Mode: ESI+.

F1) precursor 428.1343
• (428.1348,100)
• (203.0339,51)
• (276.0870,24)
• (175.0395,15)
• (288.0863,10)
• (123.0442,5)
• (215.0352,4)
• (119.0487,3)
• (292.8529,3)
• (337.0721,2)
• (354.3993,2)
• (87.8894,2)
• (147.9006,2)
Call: Composition C22H22NO8+; not identified further. Confidence 0.98. Retention time: 920 s.
Peaks:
  119.0487 C8H7O+
  123.0442 C7H7O2+
  175.0395 C10H7O3+
  203.0339 C11H7O4+
  276.0870 C14H14NO5+ (C8H8O3 lost)
  288.0863 C15H14NO5+ (C7H8O3 lost)
  337.0721 C19H13O6+ (C3H9NO2 lost)
  428.1348 C22H22NO8+ precursor

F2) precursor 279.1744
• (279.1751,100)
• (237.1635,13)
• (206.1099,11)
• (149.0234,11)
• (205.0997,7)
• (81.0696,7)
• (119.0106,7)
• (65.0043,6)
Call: Composition C20H23O+; not identified further. Possibly formed in the source. Confidence 0.97. Retention time: 1129 s.
Peaks:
  81.0696 C6H9+ (C14H14O lost)
  206.1099 C16H14+•
  237.1635 C18H21+ (C2H2O lost)
  279.1751 C20H23O+ precursor

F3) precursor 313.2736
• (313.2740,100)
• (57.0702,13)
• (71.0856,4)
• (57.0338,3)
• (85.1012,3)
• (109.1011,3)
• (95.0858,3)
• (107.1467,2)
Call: Composition C19H37O3+; not identified further. Likely class: Glycerolipids. Confidence 1.00. Retention time: 1074 s.
Peaks:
  57.0338 C3H5O+
  57.0702 C4H9+
  71.0856 C5H11+
  85.1012 C6H13+
  95.0858 C7H11+
  109.1011 C8H13+
  313.2740 C19H37O3+ precursor

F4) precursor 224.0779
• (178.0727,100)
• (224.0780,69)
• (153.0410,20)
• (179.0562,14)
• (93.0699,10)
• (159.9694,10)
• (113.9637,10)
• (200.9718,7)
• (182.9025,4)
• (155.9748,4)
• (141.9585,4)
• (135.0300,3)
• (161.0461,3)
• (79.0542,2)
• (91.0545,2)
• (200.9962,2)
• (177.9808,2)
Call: Likely formula C8H9N5O3 ([M+H]+, ion C8H10N5O3+). Confidence 0.98. Retention time: 278 s.
Peaks:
  153.0410 C5H5N4O2+ (C3H5NO lost)
  178.0727 C7H8N5O+ (CH2O2 lost)
  179.0562 C7H7N4O2+ (CH3NO lost)
  224.0780 C8H10N5O3+ precursor
Possible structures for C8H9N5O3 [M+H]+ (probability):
  2-[(6-oxo-1,7-dihydropurin-2-yl)amino]propanoic acid, CC(Nc1nc2nc[nH]c2c(=O)[nH]1)C(=O)O: 0.46
  N2-Carboxyethyl-guanine, O=C(O)CCNc1nc2nc[nH]c2c(=O)[nH]1: 0.19
  CC1(O)Nc2nc3nc[nH]c3c(=O)n2C1O: 0.05
  2-(2-amino-6-oxo-7H-purin-1-yl)propanoic acid, CC(C(=O)O)n1c(N)nc2nc[nH]c2c1=O: 0.03
  not listed: 0.27

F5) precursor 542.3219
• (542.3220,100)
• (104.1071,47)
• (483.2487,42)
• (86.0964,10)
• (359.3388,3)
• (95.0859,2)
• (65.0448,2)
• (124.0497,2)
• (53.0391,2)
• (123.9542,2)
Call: Likely formula C26H50NO7P ([M+Na]+, ion C26H50NNaO7P+). Likely class: Glycerophospholipids. Confidence 0.97. Retention time: 1073 s.
Peaks:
  53.0391 C4H5+
  86.0964 C5H12N+
  95.0859 C7H11+
  104.1071 C5H14NO+
  483.2487 C23H41NaO7P+ (C3H9N lost)
  542.3220 C26H50NNaO7P+ precursor

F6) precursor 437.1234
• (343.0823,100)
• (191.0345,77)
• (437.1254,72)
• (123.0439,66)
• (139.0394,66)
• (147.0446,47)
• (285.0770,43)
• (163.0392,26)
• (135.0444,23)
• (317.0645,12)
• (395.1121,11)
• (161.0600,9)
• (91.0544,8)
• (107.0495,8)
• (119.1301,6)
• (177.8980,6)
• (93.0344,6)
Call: Composition C24H21O8+; not identified further. Likely class: Flavonoids. Confidence 1.00. Retention time: 937 s.
Peaks:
  91.0544 C7H7+
  93.0344 C6H5O+
  107.0495 C7H7O+
  123.0439 C7H7O2+
  135.0444 C8H7O2+
  139.0394 C7H7O3+
  147.0446 C9H7O2+
  161.0600 C10H9O2+
  163.0392 C9H7O3+
  191.0345 C10H7O4+
  285.0770 C16H13O5+ (C8H8O3 lost)
  343.0823 C18H15O7+ (C6H6O lost)
  395.1121 C22H19O7+ (C2H2O lost)
  437.1254 C24H21O8+ precursor

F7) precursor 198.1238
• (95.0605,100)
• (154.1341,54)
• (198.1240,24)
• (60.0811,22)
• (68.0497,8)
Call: Composition C9H16N3O2+; not identified further. Likely class: Carboxylic acids and derivatives. Confidence 1.00. Retention time: 74 s.
Peaks:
  60.0811 C3H10N+ (C6H6N2O2 lost)
  68.0497 C4H6N+ (C5H10N2O2 lost)
  95.0605 C5H7N2+ (C4H9NO2 lost)
  154.1341 C8H16N3+ (CO2 lost)
  198.1240 C9H16N3O2+ precursor

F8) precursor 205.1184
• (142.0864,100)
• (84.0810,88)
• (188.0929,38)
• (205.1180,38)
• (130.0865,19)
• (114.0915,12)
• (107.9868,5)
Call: Composition C8H17N2O4+; not identified further. Likely class: Carboxylic acids and derivatives. Confidence 1.00. Retention time: 76 s.
Peaks:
  84.0810 C5H10N+ (C3H7NO4 lost)
  114.0915 C6H12NO+ (C2H5NO3 lost)
  130.0865 C6H12NO2+ (C2H5NO2 lost)
  142.0864 C7H12NO2+ (CH5NO2 lost)
  188.0929 C8H14NO4+ (NH3 lost)
  205.1180 C8H17N2O4+ precursor

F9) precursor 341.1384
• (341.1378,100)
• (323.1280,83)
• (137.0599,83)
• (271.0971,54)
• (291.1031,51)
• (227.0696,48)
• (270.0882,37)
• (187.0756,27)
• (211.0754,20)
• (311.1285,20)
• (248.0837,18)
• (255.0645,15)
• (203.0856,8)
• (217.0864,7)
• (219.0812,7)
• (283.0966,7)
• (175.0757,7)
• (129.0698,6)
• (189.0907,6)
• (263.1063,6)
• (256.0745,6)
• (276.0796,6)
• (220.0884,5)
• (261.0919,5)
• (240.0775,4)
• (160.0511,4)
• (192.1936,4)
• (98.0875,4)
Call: Composition C20H21O5+; not identified further. Confidence 1.00. Retention time: 961 s.
Peaks:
  129.0698 C10H9+
  137.0599 C8H9O2+
  175.0757 C11H11O2+ (C9H10O3 lost)
  187.0756 C12H11O2+ (C8H10O3 lost)
  189.0907 C12H13O2+ (C8H8O3 lost)
  203.0856 C16H11+ (C4H10O5 lost)
  211.0754 C14H11O2+ (C6H10O3 lost)
  217.0864 C13H13O3+ (C7H8O2 lost)
  219.0812 C16H11O+ (C4H10O4 lost)
  227.0696 C14H11O3+ (C6H10O2 lost)
  248.0837 C17H12O2+•
  261.0919 C18H13O2+ (C2H8O3 lost)
  263.1063 C18H15O2+ (C2H6O3 lost)
  270.0882 C16H14O4+•
  271.0971 C16H15O4+ (C4H6O lost)
  283.0966 C17H15O4+ (C3H6O lost)
  311.1285 C19H19O4+ (CH2O lost)
  323.1280 C20H19O4+ (H2O lost)
  341.1378 C20H21O5+ precursor

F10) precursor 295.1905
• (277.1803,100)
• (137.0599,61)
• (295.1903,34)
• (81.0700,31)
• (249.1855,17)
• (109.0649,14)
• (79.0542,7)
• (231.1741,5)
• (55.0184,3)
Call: Likely formula C17H26O4 ([M+H]+, ion C17H27O4+). Confidence 0.95. Retention time: 1017 s.
Peaks:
  79.0542 C6H7+
  81.0700 C6H9+
  109.0649 C7H9O+ (C10H18O3 lost)
  137.0599 C8H9O2+ (C9H18O2 lost)
  231.1741 C16H23O+ (CH2O2 + H2O lost)
  249.1855 C16H25O2+ (CH2O2 lost)
  277.1803 C17H25O3+ (H2O lost)
  295.1903 C17H27O4+ precursor

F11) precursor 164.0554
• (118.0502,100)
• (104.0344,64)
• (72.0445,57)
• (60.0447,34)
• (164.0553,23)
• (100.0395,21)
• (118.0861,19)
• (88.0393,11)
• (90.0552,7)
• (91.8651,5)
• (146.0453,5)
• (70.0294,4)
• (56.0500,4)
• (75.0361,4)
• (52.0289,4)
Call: Likely formula C5H9NO5 ([M+H]+, ion C5H10NO5+). Confidence 0.99. Retention time: 81 s.
Peaks:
  56.0500 C3H6N+ (C2H4O5 lost)
  60.0447 C2H6NO+ (C3H4O4 lost)
  70.0294 C3H4NO+ (C2H6O4 lost)
  72.0445 C3H6NO+ (C2H4O4 lost)
  88.0393 C3H6NO2+ (C2H4O3 lost)
  90.0552 C3H8NO2+ (C2H2O3 lost)
  100.0395 C4H6NO2+ (CH2O2 + H2O lost)
  104.0344 C3H6NO3+ (C2H4O2 lost)
  118.0502 C4H8NO3+ (CH2O2 lost)
  146.0453 C5H8NO4+ (H2O lost)
  164.0553 C5H10NO5+ precursor
Possible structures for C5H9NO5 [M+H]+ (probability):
  2-(hydroxymethylamino)butanedioic acid, O=C(O)CC(NCO)C(=O)O: 0.08
  Threo-beta-hydroxy-glutamic acid, NC(C(=O)O)C(O)CC(=O)O: 0.07
  3-amino-2-hydroxypentanedioic acid, NC(CC(=O)O)C(O)C(=O)O: 0.05
  N-Carboxymethylserine, O=C(O)CNC(CO)C(=O)O: 0.03
  not listed: 0.77

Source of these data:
Species: Camellia sinensis
Acquired on: Thermo Q-Exactive Focus
Preparation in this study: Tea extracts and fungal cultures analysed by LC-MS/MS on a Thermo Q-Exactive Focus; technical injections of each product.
Factory: China Tuhsu Yunnan Tea Imp.&Exp. Co. Ltd Kunming Tea Factory
Material: dark tea leaves
Time: 3 years storage
Treatment: Pu-erh tea
Title: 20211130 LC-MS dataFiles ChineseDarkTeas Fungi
